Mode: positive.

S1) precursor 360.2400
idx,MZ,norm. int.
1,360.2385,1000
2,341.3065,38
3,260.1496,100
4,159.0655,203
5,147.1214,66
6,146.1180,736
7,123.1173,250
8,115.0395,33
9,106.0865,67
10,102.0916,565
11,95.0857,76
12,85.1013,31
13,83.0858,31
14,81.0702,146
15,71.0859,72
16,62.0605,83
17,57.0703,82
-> Ion C18H34NO6+, likely [M+H]+ of C18H33NO6; structure open. Estimated probability 0.96. Observed at 2.0 min.
Chance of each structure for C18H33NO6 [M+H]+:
COC(=O)CCC(=O)OC1CC(C)(C)N(OCC(C)(C)O)C(C)(C)C1, p=0.04
CC(C)(O)CON1C(C)(C)CC(OC(=O)CCCC(=O)O)CC1(C)C, p=0.03
CC1(C)CC(O)CC(C)(C)N1CCOCCOC(=O)CCCC(=O)O (in silico), p=0.03
something else, p=0.90
Annotated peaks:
360.2385 precursor
260.1496 C12H22NO5+
159.0655 C7H11O4+
146.1180 C7H16NO2+
123.1173 C9H15+
115.0395 C5H7O3+
106.0865 C4H12NO2+
102.0916 C5H12NO+
95.0857 C7H11+
85.1013 C6H13+
83.0858 C6H11+
81.0702 C6H9+
71.0859 C5H11+
62.0605 C2H8NO+
57.0703 C4H9+

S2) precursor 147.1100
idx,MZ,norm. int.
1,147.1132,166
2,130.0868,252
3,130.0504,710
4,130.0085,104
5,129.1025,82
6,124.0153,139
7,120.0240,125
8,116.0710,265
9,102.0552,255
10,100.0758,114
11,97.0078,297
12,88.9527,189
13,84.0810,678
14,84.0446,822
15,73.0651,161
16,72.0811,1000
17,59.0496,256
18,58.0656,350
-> Composition C6H15N2O2+; not identified further. Estimated probability 0.92. Observed at 1.4 min.
Annotated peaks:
147.1132 precursor
130.0868 C6H12NO2+ loss of NH3
129.1025 C6H13N2O+ loss of H2O
116.0710 C5H10NO2+ loss of CH5N
102.0552 C4H8NO2+ loss of C2H7N
100.0758 C5H10NO+ loss of CH5NO
84.0810 C5H10N+ loss of CH5NO2
84.0446 C4H6NO+ loss of C2H9NO
73.0651 C4H9O+ loss of C2H6N2O
72.0811 C4H10N+ loss of C2H5NO2
59.0496 C3H7O+ loss of C3H8N2O
58.0656 C3H8N+ loss of C3H7NO2

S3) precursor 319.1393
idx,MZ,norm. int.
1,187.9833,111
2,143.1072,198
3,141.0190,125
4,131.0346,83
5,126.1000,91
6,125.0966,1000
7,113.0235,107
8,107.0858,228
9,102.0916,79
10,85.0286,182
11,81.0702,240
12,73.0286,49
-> Composition C14H23O8+; not identified further. Estimated probability 0.99. Observed at 1.7 min.
Annotated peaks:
143.1072 C8H15O2+
141.0190 C6H5O4+
131.0346 C5H7O4+
125.0966 C8H13O+
113.0235 C5H5O3+
107.0858 C8H11+
85.0286 C4H5O2+
81.0702 C6H9+
73.0286 C3H5O2+

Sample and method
Organism or sample type: Mus musculus
MS platform: Q Exactive
Preparation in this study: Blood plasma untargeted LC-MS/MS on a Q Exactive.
Material: blood plasma
Time: 10 weeks
Title: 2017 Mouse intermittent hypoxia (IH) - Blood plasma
